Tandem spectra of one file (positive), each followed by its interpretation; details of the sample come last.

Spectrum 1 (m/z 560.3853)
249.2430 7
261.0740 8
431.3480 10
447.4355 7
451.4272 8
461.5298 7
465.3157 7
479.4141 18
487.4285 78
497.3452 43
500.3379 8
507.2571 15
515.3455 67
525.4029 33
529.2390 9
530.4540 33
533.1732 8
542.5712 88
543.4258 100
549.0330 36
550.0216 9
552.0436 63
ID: Unknown. RT = 182 s

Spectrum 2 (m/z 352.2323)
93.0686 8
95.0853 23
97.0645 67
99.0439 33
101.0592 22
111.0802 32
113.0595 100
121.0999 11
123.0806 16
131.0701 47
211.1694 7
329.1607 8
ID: Fragments: 131.0701 C6H11O3+, 113.0595 C6H9O2+, 111.0802 C7H11O+, 99.0439 C5H7O2+, 97.0645 C6H9O+, 95.0853 C7H11+. C16H34NO7+; most likely C16H30O7 as [M+NH4]+. No structure assigned. RT = 188 s

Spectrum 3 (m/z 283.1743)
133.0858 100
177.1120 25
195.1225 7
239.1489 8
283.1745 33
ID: C12H26O7, seen as [M+H]+; assigned to Hexaethylene glycol, OCCOCCOCCOCCOCCOCCO. RT = 193 s.
Ranked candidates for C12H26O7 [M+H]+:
  Hexaethylene glycol, OCCOCCOCCOCCOCCOCCO: 0.96
  something else: 0.04

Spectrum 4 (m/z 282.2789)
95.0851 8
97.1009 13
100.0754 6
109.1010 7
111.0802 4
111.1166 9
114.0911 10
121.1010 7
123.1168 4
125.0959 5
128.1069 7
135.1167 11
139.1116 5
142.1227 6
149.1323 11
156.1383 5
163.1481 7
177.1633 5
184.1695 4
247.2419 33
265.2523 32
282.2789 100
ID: Neutral losses: H3N (ammonia) to 265.2523. [M+H]+ of FA 18:1 amide, C18H35NO; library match, given at the level the spectrum supports. The chain is known only by its carbons and double bonds. RT = 208 s

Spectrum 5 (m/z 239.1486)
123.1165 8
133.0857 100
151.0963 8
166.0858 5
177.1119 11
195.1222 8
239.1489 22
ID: Fragment formulas: 177.1119 C8H17O4+, 133.0857 C6H13O3+. [M+H]+ of C10H22O6: pentaethylene glycol, OCCOCCOCCOCCOCCO, or an isomer much like it. Likely class: Organooxygen compounds. RT = 235 s.
Ranked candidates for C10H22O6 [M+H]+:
  pentaethylene glycol, OCCOCCOCCOCCOCCO: 0.46
  something else: 0.54

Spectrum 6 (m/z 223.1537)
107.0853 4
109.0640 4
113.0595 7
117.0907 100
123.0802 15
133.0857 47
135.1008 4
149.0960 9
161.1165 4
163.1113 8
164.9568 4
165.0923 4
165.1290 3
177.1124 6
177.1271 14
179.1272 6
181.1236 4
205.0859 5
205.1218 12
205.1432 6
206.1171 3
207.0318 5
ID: Fragment formulas: 133.0857 C6H13O3+, 123.0802 C8H11O+, 117.0907 C6H13O2+, 113.0595 C6H9O2+. Ion formula C10H23O5+; adduct and structure open. Likely class: Organooxygen compounds. RT = 237 s

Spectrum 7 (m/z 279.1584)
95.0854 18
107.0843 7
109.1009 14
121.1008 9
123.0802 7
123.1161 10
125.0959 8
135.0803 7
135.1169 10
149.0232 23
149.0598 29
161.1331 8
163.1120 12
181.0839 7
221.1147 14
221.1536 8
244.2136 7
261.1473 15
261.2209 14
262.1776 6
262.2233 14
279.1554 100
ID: Assigned ions: 261.1473 C16H21O3+, 149.0598 C9H9O2+, 149.0232 C8H5O3+, 95.0854 C7H11+. Ion formula C16H23O4+; adduct and structure open. RT = 294 s.
Ranked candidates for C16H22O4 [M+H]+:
  Dibutyl phthalate, CCCCOC(=O)c1ccccc1C(=O)OCCCC: 0.15
  something else: 0.85

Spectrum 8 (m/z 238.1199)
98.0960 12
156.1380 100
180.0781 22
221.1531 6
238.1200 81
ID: Ion formula C11H21KNO2+; adduct and structure open. Another ion of the same compound would help confirm this. RT = 299 s

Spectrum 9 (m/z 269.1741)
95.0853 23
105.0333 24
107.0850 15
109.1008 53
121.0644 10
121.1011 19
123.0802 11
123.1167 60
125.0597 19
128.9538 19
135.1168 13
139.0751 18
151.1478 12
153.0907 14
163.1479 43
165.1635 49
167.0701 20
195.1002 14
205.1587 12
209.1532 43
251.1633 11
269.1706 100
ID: Unknown. RT = 302 s

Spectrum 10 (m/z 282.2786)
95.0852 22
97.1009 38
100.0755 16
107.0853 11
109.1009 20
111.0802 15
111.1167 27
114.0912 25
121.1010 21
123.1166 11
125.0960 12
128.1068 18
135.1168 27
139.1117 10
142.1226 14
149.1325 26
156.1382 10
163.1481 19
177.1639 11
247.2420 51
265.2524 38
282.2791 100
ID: Peaks explained: 247.2420 C18H31+, 97.1009 C7H13+. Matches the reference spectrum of FA 18:1 amide: C18H35NO, ion [M+H]+. The chain is known only by its carbons and double bonds. Compound class: fatty acid amide. RT = 338 s

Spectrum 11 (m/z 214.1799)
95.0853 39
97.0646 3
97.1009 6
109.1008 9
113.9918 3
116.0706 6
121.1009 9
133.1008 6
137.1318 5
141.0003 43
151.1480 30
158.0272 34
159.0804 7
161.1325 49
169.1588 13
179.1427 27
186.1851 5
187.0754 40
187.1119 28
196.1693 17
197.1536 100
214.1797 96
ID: Fragment formulas: 197.1536 C12H21O2+, 161.1325 C12H17+, 151.1480 C11H19+, 95.0853 C7H11+. Ion formula C12H24NO2+; adduct and structure open. RT = 340 s

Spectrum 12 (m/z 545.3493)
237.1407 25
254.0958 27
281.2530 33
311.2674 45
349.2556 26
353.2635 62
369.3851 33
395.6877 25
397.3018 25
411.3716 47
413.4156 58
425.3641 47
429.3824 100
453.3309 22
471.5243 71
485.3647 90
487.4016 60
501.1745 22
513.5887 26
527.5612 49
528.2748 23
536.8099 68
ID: No annotation. RT = 353 s

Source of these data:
Source: Homo sapiens
Instrument: LTQ Orbitrap Velos
Preparation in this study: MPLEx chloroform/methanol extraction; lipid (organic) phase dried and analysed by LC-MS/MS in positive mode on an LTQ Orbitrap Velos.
Treatment: MERS-CoV delta4b mutant infection
Method: lipidomics, positive mode
Time: 12 hours
Material: Calu-3 2B4 cells
Dataset: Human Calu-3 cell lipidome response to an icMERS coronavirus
